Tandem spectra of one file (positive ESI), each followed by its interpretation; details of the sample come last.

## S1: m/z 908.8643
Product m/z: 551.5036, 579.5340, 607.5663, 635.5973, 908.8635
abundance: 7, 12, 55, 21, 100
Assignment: Lipid: TG 54:0 (C57H110O6, [M+NH4]+). Sum composition; the individual chains are not resolved. Eluted at 12.7 min.
Peaks: 551.5036 = C35H67O4+; 579.5340 = C37H71O4+; 607.5663 = C39H75O4+; 635.5973 = C41H79O4+; 908.8635 = C57H114NO6+ precursor

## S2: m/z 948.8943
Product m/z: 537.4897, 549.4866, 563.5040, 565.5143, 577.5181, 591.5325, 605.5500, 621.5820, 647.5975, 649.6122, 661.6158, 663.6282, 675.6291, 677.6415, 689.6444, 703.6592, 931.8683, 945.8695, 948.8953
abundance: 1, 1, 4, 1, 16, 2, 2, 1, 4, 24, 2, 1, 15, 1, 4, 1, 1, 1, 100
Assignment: triacylglycerol; TG 57:1; C60H114O6; [M+NH4]+. Only the total of carbons and double bonds is known. Eluted at 11.4 min.
Peaks: 549.4866 = C35H65O4+; 563.5040 = C36H67O4+; 577.5181 = C37H69O4+; 591.5325 = C38H71O4+; 605.5500 = C39H73O4+; 621.5820 = C40H77O4+; 647.5975 = C42H79O4+; 649.6122 = C42H81O4+; 661.6158 = C43H81O4+; 675.6291 = C44H83O4+; 689.6444 = C45H85O4+; 948.8953 = C60H118NO6+ precursor

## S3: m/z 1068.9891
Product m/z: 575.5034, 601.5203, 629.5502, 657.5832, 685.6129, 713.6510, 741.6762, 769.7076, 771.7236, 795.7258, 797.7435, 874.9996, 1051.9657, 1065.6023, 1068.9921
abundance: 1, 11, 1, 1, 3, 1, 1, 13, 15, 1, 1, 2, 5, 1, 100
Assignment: Likely formula C69H126O6 ([M+NH4]+, ion C69H130NO6+). Class: Glycerolipids. Eluted at 11.9 min.
Peaks: 601.5203 = C39H69O4+; 629.5502 = C41H73O4+; 657.5832 = C43H77O4+; 685.6129 = C45H81O4+; 741.6762 = C49H89O4+; 769.7076 = C51H93O4+; 771.7236 = C51H95O4+; 795.7258 = C53H95O4+; 1051.9657 = C69H127O6+ (loss of NH3); 1068.9921 = C69H130NO6+ precursor

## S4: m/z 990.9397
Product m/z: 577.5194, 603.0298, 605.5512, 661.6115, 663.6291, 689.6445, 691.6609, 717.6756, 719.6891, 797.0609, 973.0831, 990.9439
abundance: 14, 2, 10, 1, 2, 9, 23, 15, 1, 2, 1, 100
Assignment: triacylglycerol; TG 60:1; C63H120O6; [M+NH4]+. Eluted at 11.9 min.
Peaks: 577.5194 = C37H69O4+; 605.5512 = C39H73O4+; 663.6291 = C43H83O4+; 689.6445 = C45H85O4+; 691.6609 = C45H87O4+; 717.6756 = C47H89O4+; 990.9439 = C63H124NO6+ precursor

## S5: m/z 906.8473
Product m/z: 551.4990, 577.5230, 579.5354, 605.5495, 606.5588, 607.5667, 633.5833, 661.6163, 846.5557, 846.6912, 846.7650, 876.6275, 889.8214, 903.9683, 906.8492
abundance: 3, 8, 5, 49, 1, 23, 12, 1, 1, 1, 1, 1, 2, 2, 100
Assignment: [M+NH4]+ of TG 54:1, C57H108O6 (rule-based lipid annotation). Eluted at 12.6 min.
Peaks: 579.5354 = C37H71O4+; 605.5495 = C39H73O4+; 607.5667 = C39H75O4+; 633.5833 = C41H77O4+; 906.8492 = C57H112NO6+ precursor

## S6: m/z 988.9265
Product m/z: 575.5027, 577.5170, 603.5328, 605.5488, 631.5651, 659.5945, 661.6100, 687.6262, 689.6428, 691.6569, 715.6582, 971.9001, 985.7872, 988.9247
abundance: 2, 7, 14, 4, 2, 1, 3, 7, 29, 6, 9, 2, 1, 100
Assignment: [M+NH4]+ of TG 60:2, C63H118O6 (rule-based lipid annotation). Eluted at 11.5 min.
Peaks: 575.5027 = C37H67O4+; 577.5170 = C37H69O4+; 603.5328 = C39H71O4+; 605.5488 = C39H73O4+; 631.5651 = C41H75O4+; 687.6262 = C45H83O4+; 689.6428 = C45H85O4+; 715.6582 = C47H87O4+; 971.9001 = C63H119O6+ (loss of NH3); 988.9247 = C63H122NO6+ precursor

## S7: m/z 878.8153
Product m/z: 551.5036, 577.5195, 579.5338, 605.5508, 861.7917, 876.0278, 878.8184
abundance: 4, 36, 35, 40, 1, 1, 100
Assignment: Lipid: TG 52:1 (C55H104O6, [M+NH4]+). Eluted at 12.4 min.
Peaks: 551.5036 = C35H67O4+; 577.5195 = C37H69O4+; 579.5338 = C37H71O4+; 605.5508 = C39H73O4+; 878.8184 = C55H108NO6+ precursor

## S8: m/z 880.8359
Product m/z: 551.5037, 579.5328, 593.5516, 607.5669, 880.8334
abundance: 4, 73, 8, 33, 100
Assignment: Level 3: TG 52:0 | C55H106O6 | [M+NH4]+. Eluted at 12.5 min.
Peaks: 551.5037 = C35H67O4+; 579.5328 = C37H71O4+; 593.5516 = C38H73O4+; 607.5669 = C39H75O4+; 880.8334 = C55H110NO6+ precursor

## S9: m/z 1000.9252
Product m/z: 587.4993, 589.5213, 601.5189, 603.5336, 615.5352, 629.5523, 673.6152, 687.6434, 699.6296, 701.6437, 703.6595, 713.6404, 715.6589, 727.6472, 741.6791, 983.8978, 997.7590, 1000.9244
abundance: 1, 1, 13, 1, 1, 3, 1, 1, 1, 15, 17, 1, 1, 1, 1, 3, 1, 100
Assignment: [M+NH4]+ of TG 61:3, C64H118O6 (rule-based lipid annotation). Eluted at 11.5 min.
Peaks: 589.5213 = C38H69O4+; 601.5189 = C39H69O4+; 629.5523 = C41H73O4+; 673.6152 = C44H81O4+; 701.6437 = C46H85O4+; 703.6595 = C46H87O4+; 715.6589 = C47H87O4+; 983.8978 = C64H119O6+ (loss of NH3); 1000.9244 = C64H122NO6+ precursor

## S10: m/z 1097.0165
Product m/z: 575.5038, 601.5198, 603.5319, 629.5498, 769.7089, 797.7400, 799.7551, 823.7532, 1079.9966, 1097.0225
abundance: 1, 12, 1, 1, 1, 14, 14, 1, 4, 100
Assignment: Likely formula C71H130O6 ([M+NH4]+, ion C71H134NO6+). Class: Glycerolipids. Eluted at 12.2 min.
Peaks: 629.5498 = C41H73O4+; 769.7089 = C51H93O4+; 797.7400 = C53H97O4+; 799.7551 = C53H99O4+; 823.7532 = C55H99O4+; 1079.9966 = C71H131O6+ (loss of NH3); 1097.0225 = C71H134NO6+ precursor

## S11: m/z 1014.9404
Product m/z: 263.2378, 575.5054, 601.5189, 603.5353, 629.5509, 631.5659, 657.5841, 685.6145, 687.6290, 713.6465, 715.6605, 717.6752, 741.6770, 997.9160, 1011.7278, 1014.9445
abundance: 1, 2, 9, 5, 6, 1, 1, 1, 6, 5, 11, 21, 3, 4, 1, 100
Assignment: triacylglycerol; TG 62:3; C65H120O6; [M+NH4]+. Eluted at 11.6 min.
Peaks: 575.5054 = C37H67O4+; 601.5189 = C39H69O4+; 603.5353 = C39H71O4+; 629.5509 = C41H73O4+; 631.5659 = C41H75O4+; 687.6290 = C45H83O4+; 713.6465 = C47H85O4+; 715.6605 = C47H87O4+; 717.6752 = C47H89O4+; 741.6770 = C49H89O4+; 997.9160 = C65H121O6+ (loss of NH3); 1014.9445 = C65H124NO6+ precursor

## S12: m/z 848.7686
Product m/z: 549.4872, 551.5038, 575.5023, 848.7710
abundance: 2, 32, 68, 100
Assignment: [M+NH4]+ of TG 50:2, C53H98O6 (rule-based lipid annotation). Eluted at 12.2 min.
Peaks: 551.5038 = C35H67O4+; 575.5023 = C37H67O4+; 848.7710 = C53H102NO6+ precursor

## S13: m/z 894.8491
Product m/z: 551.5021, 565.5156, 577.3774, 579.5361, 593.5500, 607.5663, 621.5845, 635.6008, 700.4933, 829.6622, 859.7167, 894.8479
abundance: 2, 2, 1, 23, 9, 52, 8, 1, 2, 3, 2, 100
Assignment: [M+NH4]+ of TG 53:0, C56H108O6 (rule-based lipid annotation). Only the total of carbons and double bonds is known. Eluted at 12.6 min.
Peaks: 551.5021 = C35H67O4+; 579.5361 = C37H71O4+; 593.5500 = C38H73O4+; 607.5663 = C39H75O4+; 621.5845 = C40H77O4+; 894.8479 = C56H112NO6+ precursor

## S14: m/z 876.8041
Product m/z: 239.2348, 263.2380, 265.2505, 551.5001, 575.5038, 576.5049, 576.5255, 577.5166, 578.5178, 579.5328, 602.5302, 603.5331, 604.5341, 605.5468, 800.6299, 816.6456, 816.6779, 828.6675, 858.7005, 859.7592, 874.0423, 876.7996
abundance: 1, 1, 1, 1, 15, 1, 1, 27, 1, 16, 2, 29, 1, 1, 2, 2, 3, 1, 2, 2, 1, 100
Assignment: Level 3: TG 52:2 | C55H102O6 | [M+NH4]+. Eluted at 12.3 min.
Peaks: 575.5038 = C37H67O4+; 579.5328 = C37H71O4+; 603.5331 = C39H71O4+; 876.7996 = C55H106NO6+ precursor

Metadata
Organism: Rattus norvegicus
Sample metadata: method: QTOF positive mode; material: plasma
Project: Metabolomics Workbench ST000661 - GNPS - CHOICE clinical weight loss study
